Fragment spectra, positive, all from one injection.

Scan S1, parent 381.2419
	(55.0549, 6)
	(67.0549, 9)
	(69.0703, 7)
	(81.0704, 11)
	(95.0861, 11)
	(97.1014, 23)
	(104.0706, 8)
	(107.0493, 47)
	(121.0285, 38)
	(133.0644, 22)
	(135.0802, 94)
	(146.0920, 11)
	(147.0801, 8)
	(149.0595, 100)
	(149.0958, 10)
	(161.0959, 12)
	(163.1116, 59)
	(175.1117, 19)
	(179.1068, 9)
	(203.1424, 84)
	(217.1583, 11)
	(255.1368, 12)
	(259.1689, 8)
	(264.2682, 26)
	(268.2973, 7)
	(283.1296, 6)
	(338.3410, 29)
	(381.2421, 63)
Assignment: Composition C25H33O3+; not identified further. RT 4.3 min.
Peak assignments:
  55.0549: C4H7+
  67.0549: C5H7+
  69.0703: C5H9+
  81.0704: C6H9+
  95.0861: C7H11+
  97.1014: C7H13+
  107.0493: C7H7O+
  121.0285: C7H5O2+
  133.0644: C9H9O+
  135.0802: C9H11O+
  147.0801: C10H11O+
  149.0595: C9H9O2+
  149.0958: C10H13O+
  161.0959: C11H13O+
  163.1116: C11H15O+
  175.1117: C12H15O+
  179.1068: C11H15O2+
  203.1424: C14H19O+ (loss of C11H14O2)
  217.1583: C15H21O+ (loss of C10H12O2)
  259.1689: C17H23O2+ (loss of C8H10O)
  381.2421: precursor

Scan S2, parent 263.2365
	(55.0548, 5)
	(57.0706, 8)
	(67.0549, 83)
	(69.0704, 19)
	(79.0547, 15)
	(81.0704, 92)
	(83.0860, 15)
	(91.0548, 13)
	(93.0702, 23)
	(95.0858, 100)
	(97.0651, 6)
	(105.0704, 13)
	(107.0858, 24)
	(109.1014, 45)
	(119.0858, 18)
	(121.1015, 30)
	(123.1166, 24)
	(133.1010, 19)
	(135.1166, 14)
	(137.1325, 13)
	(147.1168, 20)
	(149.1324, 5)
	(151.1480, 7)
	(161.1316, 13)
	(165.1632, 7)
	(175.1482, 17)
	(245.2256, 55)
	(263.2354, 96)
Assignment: Level 2: 2,4,6-Tri-tert-butylphenol | C18H30O | [M+H]+ | c1(C(C)(C)C)cc(C(C)(C)C)c(O)c(C(C)(C)C)c1. RT 4.6 min.
Peak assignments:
  55.0548: C4H7+
  57.0706: C4H9+
  67.0549: C5H7+ (loss of C13H24O)
  69.0704: C5H9+ (loss of C13H22O)
  79.0547: C6H7+ (loss of C12H24O)
  81.0704: C6H9+ (loss of C12H22O)
  83.0860: C6H11+ (loss of C12H20O)
  91.0548: C7H7+ (loss of C11H24O)
  93.0702: C7H9+ (loss of C11H22O)
  95.0858: C7H11+ (loss of C11H20O)
  105.0704: C8H9+ (loss of C10H22O)
  107.0858: C8H11+ (loss of C10H20O)
  109.1014: C8H13+ (loss of C10H18O)
  119.0858: C9H11+ (loss of C9H20O)
  121.1015: C9H13+ (loss of C9H18O)
  123.1166: C9H15+ (loss of C9H16O)
  133.1010: C10H13+ (loss of C8H18O)
  135.1166: C10H15+ (loss of C8H16O)
  147.1168: C11H15+ (loss of C7H16O)
  149.1324: C11H17+ (loss of C7H14O)
  175.1482: C13H19+ (loss of C5H12O)
  263.2354: precursor

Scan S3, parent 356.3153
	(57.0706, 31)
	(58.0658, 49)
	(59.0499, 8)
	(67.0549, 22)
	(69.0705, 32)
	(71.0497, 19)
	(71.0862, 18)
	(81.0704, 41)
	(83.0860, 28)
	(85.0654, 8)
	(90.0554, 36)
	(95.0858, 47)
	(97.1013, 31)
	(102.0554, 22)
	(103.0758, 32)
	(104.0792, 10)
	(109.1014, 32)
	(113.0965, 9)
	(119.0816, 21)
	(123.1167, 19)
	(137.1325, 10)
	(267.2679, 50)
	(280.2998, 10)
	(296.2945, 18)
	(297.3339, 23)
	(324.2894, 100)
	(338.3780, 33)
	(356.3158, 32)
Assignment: Likely formula C21H41NO3 ([M+H]+, ion C21H42NO3+). RT 5.0 min.
Peak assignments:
  57.0706: C4H9+
  58.0658: C3H8N+
  59.0499: C3H7O+
  67.0549: C5H7+
  69.0705: C5H9+
  71.0497: C4H7O+
  71.0862: C5H11+
  81.0704: C6H9+
  83.0860: C6H11+
  85.0654: C5H9O+
  90.0554: C3H8NO2+
  95.0858: C7H11+
  97.1013: C7H13+
  102.0554: C4H8NO2+
  103.0758: C5H11O2+
  109.1014: C8H13+
  113.0965: C7H13O+
  123.1167: C9H15+
  137.1325: C10H17+
  267.2679: C18H35O+ (loss of C3H7NO2)
  280.2998: C19H38N+ (loss of C2H4O3)
  296.2945: C19H38NO+ (loss of C2H4O2)
  324.2894: C20H38NO2+ (loss of CH4O)
  356.3158: precursor

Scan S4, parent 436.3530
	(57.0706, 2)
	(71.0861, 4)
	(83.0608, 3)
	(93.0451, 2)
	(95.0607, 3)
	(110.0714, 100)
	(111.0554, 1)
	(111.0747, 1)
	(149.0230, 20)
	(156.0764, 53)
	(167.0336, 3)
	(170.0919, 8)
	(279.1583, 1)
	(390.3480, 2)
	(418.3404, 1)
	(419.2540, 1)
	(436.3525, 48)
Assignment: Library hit: His-C19:0; C25H45N3O3; [M+H]+; C(CCCCCCCCCCCCCCCCC)C(=O)NC(Cc1ncc[nH]1)C(=O)O. Chain, branch and double-bond positions are not determined. RT 5.3 min.
Peak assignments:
  57.0706: C4H9+
  71.0861: C5H11+
  83.0608: C4H7N2+
  93.0451: C5H5N2+
  95.0607: C5H7N2+
  110.0714: C5H8N3+
  156.0764: C6H10N3O2+
  436.3525: precursor

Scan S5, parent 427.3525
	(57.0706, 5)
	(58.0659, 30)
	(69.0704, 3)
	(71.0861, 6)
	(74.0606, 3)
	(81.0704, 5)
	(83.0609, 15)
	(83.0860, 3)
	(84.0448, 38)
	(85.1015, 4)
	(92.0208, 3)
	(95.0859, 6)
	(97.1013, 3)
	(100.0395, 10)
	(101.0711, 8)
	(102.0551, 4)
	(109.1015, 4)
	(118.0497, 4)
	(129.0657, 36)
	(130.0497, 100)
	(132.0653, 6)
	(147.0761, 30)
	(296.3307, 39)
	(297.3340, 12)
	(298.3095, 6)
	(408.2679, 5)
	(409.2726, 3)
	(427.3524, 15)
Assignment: Likely formula C24H46N2O4 ([M+H]+, ion C24H47N2O4+). RT 5.4 min.
Peak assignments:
  57.0706: C4H9+
  58.0659: C3H8N+
  71.0861: C5H11+
  81.0704: C6H9+
  83.0609: C4H7N2+
  84.0448: C4H6NO+
  95.0859: C7H11+
  100.0395: C4H6NO2+
  101.0711: C4H9N2O+
  102.0551: C4H8NO2+
  109.1015: C8H13+
  118.0497: C4H8NO3+
  129.0657: C5H9N2O2+
  130.0497: C5H8NO3+
  132.0653: C5H10NO3+
  147.0761: C5H11N2O3+
  296.3307: C20H42N+ (loss of C4H5NO4)
  427.3524: precursor

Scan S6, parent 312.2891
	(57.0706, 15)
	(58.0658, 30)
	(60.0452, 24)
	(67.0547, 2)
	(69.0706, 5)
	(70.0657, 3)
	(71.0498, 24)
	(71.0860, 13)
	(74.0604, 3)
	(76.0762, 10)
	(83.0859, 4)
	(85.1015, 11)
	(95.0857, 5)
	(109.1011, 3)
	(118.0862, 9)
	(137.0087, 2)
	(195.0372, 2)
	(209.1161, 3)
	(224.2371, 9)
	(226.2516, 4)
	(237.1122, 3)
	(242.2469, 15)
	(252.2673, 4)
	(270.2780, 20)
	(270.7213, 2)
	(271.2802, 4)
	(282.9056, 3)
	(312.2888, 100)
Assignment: Composition C19H38NO2+; not identified further. RT 5.6 min.
Peak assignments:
  57.0706: C4H9+
  58.0658: C3H8N+
  60.0452: C2H6NO+
  67.0547: C5H7+
  69.0706: C5H9+
  70.0657: C4H8N+
  71.0498: C4H7O+
  71.0860: C5H11+
  74.0604: C3H8NO+
  76.0762: C3H10NO+
  83.0859: C6H11+
  85.1015: C6H13+
  95.0857: C7H11+
  109.1011: C8H13+
  118.0862: C5H12NO2+ (loss of C14H26)
  224.2371: C15H30N+ (loss of C4H8O2)
  312.2888: precursor

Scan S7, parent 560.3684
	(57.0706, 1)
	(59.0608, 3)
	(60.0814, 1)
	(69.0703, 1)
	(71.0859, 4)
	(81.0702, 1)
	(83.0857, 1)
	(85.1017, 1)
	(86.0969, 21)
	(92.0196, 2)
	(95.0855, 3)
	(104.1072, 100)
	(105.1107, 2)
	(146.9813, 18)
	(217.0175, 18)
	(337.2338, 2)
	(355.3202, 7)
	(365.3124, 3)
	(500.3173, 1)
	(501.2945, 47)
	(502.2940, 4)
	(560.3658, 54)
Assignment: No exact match. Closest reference: LPC 20:0 ([M+Na]+ 574.3843), shifted by -14.0157 (-CH2). (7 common, 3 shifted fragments) Likely C27H56NO7P, observed as [M+Na]+. Most simply one CH2 fewer (demethylated form or lower homolog), position undetermined. RT 5.7 min.
Peak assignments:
  57.0706: C4H9+
  60.0814: C3H10N+
  69.0703: C5H9+
  71.0859: C5H11+
  81.0702: C6H9+
  83.0857: C6H11+
  85.1017: C6H13+
  86.0969: C5H12N+
  95.0855: C7H11+
  104.1072: C5H14NO+
  146.9813: C2H5NaO4P+
  355.3202: C22H43O3+
  501.2945: C24H47NaO7P+ (loss of C3H9N)
  560.3658: precursor

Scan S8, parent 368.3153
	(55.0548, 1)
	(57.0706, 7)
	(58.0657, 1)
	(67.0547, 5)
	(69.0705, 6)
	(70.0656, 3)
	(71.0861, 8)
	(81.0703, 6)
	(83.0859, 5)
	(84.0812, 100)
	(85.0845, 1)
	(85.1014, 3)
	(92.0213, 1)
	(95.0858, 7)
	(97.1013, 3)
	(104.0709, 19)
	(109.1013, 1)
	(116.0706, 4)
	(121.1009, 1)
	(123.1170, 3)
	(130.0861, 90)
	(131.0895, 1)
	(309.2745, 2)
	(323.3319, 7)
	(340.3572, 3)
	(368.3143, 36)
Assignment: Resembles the [M+H]+ spectrum of Leu-C16:0 (CCCCCCCCCCCCCCCC(=O)NC(CC(C)C)C(=O)O, m/z 370.3316); the precursor differs by -H2. 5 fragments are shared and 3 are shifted. So [M+H]+ of C22H41NO3. The link is tentative. RT 5.7 min.
Peak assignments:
  55.0548: C4H7+
  57.0706: C4H9+
  67.0547: C5H7+
  69.0705: C5H9+
  71.0861: C5H11+
  81.0703: C6H9+
  83.0859: C6H11+
  84.0812: C5H10N+
  85.1014: C6H13+
  95.0858: C7H11+
  97.1013: C7H13+
  109.1013: C8H13+
  121.1009: C9H13+
  123.1170: C9H15+
  130.0861: C6H12NO2+
  368.3143: precursor

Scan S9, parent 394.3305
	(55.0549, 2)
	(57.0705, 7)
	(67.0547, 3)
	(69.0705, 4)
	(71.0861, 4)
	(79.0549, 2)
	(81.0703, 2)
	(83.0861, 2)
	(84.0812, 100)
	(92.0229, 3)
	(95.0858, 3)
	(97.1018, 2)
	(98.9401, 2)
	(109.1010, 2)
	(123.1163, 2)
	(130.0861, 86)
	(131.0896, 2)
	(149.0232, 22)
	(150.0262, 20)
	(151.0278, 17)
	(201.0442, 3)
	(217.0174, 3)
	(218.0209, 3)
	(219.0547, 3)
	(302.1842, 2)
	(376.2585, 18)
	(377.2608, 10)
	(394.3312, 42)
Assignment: Composition C24H44NO3+; not identified further. RT 6.0 min.
Peak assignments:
  57.0705: C4H9+
  84.0812: C5H10N+
  130.0861: C6H12NO2+
  394.3312: precursor

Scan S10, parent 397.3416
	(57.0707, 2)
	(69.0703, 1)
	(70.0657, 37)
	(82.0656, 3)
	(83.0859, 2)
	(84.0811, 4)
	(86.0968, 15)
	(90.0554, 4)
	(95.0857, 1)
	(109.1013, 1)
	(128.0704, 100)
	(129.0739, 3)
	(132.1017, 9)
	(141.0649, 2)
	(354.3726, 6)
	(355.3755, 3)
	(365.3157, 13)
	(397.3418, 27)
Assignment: Best ion formula, uncertain: C23H45N2O3+. RT 6.1 min.
Peak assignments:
  70.0657: C4H8N+
  84.0811: C5H10N+
  86.0968: C5H12N+
  90.0554: C3H8NO2+
  128.0704: C6H10NO2+
  132.1017: C6H14NO2+
  365.3157: C22H41N2O2+ (loss of CH4O)
  397.3418: precursor

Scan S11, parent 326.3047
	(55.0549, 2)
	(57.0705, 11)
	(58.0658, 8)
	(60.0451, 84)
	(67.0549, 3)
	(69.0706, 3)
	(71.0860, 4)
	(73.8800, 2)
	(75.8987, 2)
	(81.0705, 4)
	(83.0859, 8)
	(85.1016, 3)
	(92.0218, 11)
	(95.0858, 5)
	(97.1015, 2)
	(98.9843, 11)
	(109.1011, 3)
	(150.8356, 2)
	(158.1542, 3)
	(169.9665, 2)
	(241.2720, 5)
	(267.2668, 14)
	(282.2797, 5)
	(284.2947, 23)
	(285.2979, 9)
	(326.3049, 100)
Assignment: Composition C20H40NO2+; not identified further. RT 6.2 min.
Peak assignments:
  57.0705: C4H9+
  58.0658: C3H8N+
  60.0451: C2H6NO+
  71.0860: C5H11+
  81.0705: C6H9+
  83.0859: C6H11+
  85.1016: C6H13+
  95.0858: C7H11+
  158.1542: C9H20NO+ (loss of C11H20O)
  282.2797: C18H36NO+ (loss of C2H4O)
  284.2947: C18H38NO+ (loss of C2H2O)
  326.3049: precursor

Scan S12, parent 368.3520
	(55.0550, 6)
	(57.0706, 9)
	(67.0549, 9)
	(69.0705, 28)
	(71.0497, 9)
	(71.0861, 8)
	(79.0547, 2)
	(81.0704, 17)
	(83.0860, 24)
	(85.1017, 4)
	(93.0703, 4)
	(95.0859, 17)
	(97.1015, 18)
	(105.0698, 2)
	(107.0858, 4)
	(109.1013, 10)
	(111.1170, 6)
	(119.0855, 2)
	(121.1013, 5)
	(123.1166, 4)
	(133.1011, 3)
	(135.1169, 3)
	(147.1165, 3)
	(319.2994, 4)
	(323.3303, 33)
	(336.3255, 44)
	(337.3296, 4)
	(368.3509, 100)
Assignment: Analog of FA 22:1; mass difference +29.0265, +CH3N. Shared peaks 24, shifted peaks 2. Ion C23H46NO2+, neutral C23H45NO2. Treat the relationship as a lead only. RT 6.3 min.
Peak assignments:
  55.0550: C4H7+
  57.0706: C4H9+
  67.0549: C5H7+
  69.0705: C5H9+
  71.0497: C4H7O+
  71.0861: C5H11+
  79.0547: C6H7+
  81.0704: C6H9+
  83.0860: C6H11+
  85.1017: C6H13+
  93.0703: C7H9+
  95.0859: C7H11+
  97.1015: C7H13+
  107.0858: C8H11+
  109.1013: C8H13+
  111.1170: C8H15+
  121.1013: C9H13+
  123.1166: C9H15+
  135.1169: C10H15+
  368.3509: precursor

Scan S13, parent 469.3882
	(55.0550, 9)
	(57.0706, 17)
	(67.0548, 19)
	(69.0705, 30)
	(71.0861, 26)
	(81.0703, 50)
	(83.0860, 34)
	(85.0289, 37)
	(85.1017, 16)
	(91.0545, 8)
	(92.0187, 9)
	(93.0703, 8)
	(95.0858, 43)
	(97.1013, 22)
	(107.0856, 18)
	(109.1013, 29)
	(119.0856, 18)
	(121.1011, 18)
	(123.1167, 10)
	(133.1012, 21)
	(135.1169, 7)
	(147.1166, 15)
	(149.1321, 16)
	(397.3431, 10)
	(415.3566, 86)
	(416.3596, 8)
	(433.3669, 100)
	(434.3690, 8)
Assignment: Formula C28H52O5 ([M+H]+), rings plus double bonds: 3. No structure assigned. RT 6.4 min.
Peak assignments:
  55.0550: C4H7+
  57.0706: C4H9+
  67.0548: C5H7+
  69.0705: C5H9+
  71.0861: C5H11+
  81.0703: C6H9+
  83.0860: C6H11+
  85.0289: C4H5O2+
  85.1017: C6H13+
  91.0545: C7H7+
  93.0703: C7H9+
  95.0858: C7H11+
  97.1013: C7H13+
  107.0856: C8H11+
  109.1013: C8H13+
  119.0856: C9H11+
  121.1011: C9H13+
  123.1167: C9H15+
  133.1012: C10H13+
  135.1169: C10H15+
  147.1166: C11H15+
  149.1321: C11H17+
  415.3566: C28H47O2+ (loss of 3 H2O)
  433.3669: C28H49O3+ (loss of 2 H2O)

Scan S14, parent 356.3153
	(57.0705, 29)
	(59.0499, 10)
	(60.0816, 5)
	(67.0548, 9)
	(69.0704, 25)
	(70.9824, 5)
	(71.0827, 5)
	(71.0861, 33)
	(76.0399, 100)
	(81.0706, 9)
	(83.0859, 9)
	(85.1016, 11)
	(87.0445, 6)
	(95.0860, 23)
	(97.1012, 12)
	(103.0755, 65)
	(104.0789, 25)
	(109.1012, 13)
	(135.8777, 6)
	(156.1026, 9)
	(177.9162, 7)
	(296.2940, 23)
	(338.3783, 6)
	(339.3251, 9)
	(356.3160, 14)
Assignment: Likely formula C21H41NO3 ([M+H]+, ion C21H42NO3+). RT 6.5 min.
Peak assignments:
  57.0705: C4H9+
  59.0499: C3H7O+
  60.0816: C3H10N+
  67.0548: C5H7+
  69.0704: C5H9+
  71.0861: C5H11+
  76.0399: C2H6NO2+
  81.0706: C6H9+
  83.0859: C6H11+
  85.1016: C6H13+
  87.0445: C4H7O2+
  95.0860: C7H11+
  97.1012: C7H13+
  103.0755: C5H11O2+
  109.1012: C8H13+
  156.1026: C8H14NO2+
  356.3160: precursor

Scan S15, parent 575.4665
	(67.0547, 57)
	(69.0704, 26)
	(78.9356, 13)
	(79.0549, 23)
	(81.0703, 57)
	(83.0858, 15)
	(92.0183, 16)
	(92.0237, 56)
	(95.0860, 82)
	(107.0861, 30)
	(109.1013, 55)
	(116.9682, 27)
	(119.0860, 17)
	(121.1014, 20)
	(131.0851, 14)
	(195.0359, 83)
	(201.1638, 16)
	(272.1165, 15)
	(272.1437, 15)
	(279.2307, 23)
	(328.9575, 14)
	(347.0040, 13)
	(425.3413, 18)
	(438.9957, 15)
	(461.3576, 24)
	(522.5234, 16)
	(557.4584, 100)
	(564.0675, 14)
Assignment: Composition C36H63O5+; not identified further. RT 6.6 min.
Peak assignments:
  67.0547: C5H7+
  69.0704: C5H9+
  79.0549: C6H7+
  81.0703: C6H9+
  83.0858: C6H11+
  95.0860: C7H11+
  107.0861: C8H11+
  109.1013: C8H13+
  119.0860: C9H11+
  121.1014: C9H13+
  131.0851: C10H11+
  201.1638: C15H21+
  557.4584: C36H61O4+ (loss of H2O)

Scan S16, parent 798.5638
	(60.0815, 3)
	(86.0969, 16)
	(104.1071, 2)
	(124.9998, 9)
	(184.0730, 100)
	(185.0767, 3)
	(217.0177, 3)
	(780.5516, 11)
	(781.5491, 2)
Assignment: [M+H]+ of PC 36:4;O, C44H80NO9P. RT 6.8 min.
Peak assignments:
  86.0969: C5H12N+
  124.9998: C2H6O4P+
  184.0730: C5H15NO4P+

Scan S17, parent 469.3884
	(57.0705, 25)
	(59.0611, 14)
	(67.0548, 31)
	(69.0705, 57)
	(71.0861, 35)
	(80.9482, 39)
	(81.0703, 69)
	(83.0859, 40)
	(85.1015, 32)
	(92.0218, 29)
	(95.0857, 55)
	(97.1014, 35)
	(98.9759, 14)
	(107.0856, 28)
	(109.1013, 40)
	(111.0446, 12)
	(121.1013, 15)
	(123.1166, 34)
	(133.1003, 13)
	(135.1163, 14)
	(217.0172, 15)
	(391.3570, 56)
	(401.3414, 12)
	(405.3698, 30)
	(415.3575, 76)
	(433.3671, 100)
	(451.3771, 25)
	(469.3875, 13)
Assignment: Likely formula C28H52O5 ([M+H]+, ion C28H53O5+). RT 6.8 min.
Peak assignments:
  57.0705: C4H9+
  67.0548: C5H7+
  69.0705: C5H9+
  71.0861: C5H11+
  81.0703: C6H9+
  83.0859: C6H11+
  85.1015: C6H13+
  95.0857: C7H11+
  97.1014: C7H13+
  107.0856: C8H11+
  109.1013: C8H13+
  111.0446: C6H7O2+
  121.1013: C9H13+
  123.1166: C9H15+
  135.1163: C10H15+
  391.3570: C26H47O2+ (loss of C2H6O3)
  401.3414: C27H45O2+ (loss of CH8O3)
  415.3575: C28H47O2+ (loss of 3 H2O)
  433.3671: C28H49O3+ (loss of 2 H2O)
  469.3875: precursor

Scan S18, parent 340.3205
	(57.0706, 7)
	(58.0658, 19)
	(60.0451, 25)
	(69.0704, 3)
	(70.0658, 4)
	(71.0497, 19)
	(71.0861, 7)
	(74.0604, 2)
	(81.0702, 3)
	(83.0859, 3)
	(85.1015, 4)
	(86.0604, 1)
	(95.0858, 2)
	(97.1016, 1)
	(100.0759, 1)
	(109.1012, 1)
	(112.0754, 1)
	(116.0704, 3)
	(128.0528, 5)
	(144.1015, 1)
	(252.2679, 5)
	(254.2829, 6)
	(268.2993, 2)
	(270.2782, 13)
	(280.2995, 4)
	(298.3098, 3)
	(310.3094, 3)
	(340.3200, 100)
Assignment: Composition C21H42NO2+; not identified further. RT 7.2 min.
Peak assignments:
  57.0706: C4H9+
  58.0658: C3H8N+
  60.0451: C2H6NO+
  69.0704: C5H9+
  70.0658: C4H8N+
  71.0497: C4H7O+
  71.0861: C5H11+
  74.0604: C3H8NO+
  81.0702: C6H9+
  83.0859: C6H11+
  85.1015: C6H13+
  86.0604: C4H8NO+
  95.0858: C7H11+
  97.1016: C7H13+
  100.0759: C5H10NO+
  116.0704: C5H10NO2+
  144.1015: C7H14NO2+ (loss of C14H28)
  280.2995: C19H38N+ (loss of C2H4O2)
  340.3200: precursor

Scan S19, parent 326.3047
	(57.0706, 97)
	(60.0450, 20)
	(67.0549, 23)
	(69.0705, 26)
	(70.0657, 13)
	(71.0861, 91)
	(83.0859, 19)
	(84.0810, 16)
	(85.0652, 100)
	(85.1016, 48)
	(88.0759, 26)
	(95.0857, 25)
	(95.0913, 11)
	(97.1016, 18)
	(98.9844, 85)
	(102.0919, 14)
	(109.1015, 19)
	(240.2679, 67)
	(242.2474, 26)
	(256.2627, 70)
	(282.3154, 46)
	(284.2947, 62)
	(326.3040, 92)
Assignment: Composition C20H40NO2+; not identified further. RT 7.3 min.
Peak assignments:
  57.0706: C4H9+
  60.0450: C2H6NO+
  67.0549: C5H7+
  69.0705: C5H9+
  70.0657: C4H8N+
  71.0861: C5H11+
  83.0859: C6H11+
  84.0810: C5H10N+
  85.0652: C5H9O+
  85.1016: C6H13+
  88.0759: C4H10NO+
  95.0857: C7H11+
  97.1016: C7H13+
  102.0919: C5H12NO+
  109.1015: C8H13+
  242.2474: C15H32NO+ (loss of C5H8O)
  282.3154: C19H40N+ (loss of CO2)
  284.2947: C18H38NO+ (loss of C2H2O)
  326.3040: precursor

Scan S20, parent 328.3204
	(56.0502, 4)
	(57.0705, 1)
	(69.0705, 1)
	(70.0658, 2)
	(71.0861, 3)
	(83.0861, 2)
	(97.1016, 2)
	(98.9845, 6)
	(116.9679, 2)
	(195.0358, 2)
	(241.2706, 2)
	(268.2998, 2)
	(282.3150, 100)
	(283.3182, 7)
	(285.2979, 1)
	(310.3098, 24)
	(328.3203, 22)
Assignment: Likely formula C20H41NO2 ([M+H]+, ion C20H42NO2+). RT 7.7 min.
Peak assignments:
  56.0502: C3H6N+
  282.3150: C19H40N+ (loss of CH2O2)
  328.3203: precursor

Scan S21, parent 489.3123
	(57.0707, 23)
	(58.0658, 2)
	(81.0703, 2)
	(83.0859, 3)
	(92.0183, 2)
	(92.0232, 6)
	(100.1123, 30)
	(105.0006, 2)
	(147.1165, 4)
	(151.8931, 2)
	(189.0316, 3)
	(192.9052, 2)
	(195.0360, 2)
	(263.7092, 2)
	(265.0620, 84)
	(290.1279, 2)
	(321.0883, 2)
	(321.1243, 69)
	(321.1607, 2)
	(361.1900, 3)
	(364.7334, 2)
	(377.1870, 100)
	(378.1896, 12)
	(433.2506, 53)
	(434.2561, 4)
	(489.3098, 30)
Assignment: Likely formula C29H45O4P ([M+H]+, ion C29H46O4P+). RT 7.7 min.
Peak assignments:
  57.0707: C4H9+
  147.1165: C11H15+
  265.0620: C13H14O4P+
  377.1870: C21H30O4P+ (loss of C8H16)
  433.2506: C25H38O4P+ (loss of C4H8)
  489.3098: precursor
Chance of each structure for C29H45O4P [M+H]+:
  bis(2,4-ditert-butylphenyl) methyl phosphate, COP(=O)(Oc1ccc(C(C)(C)C)cc1C(C)(C)C)Oc1ccc(C(C)(C)C)cc1C(C)(C)C (0.30)
  Cc1cc(C(C)(C)C)c(OP(=O)(O)Oc2ccc(C(C)(C)C)cc2C(C)(C)C)c(C(C)(C)C)c1 (in silico) (0.08)
  other (0.62)

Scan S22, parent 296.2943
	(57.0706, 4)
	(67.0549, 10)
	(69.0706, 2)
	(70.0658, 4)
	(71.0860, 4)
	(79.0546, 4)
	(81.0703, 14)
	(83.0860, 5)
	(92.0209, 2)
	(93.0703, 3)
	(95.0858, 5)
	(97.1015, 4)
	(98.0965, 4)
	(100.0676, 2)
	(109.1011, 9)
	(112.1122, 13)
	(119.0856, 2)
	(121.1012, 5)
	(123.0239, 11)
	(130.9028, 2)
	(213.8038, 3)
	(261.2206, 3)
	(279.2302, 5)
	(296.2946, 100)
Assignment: Composition C19H38NO+; not identified further. RT 7.7 min.
Peak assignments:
  57.0706: C4H9+
  67.0549: C5H7+
  69.0706: C5H9+
  70.0658: C4H8N+
  71.0860: C5H11+
  79.0546: C6H7+
  81.0703: C6H9+
  83.0860: C6H11+
  93.0703: C7H9+
  95.0858: C7H11+
  97.1015: C7H13+ (loss of C12H25NO)
  98.0965: C6H12N+ (loss of C13H26O)
  109.1011: C8H13+ (loss of C11H25NO)
  112.1122: C7H14N+ (loss of C12H24O)
  119.0856: C9H11+ (loss of C10H27NO)
  121.1012: C9H13+ (loss of C10H25NO)
  296.2946: precursor

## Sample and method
Species: Homo sapiens
Mass spectrometer: Q-Exactive MS
Study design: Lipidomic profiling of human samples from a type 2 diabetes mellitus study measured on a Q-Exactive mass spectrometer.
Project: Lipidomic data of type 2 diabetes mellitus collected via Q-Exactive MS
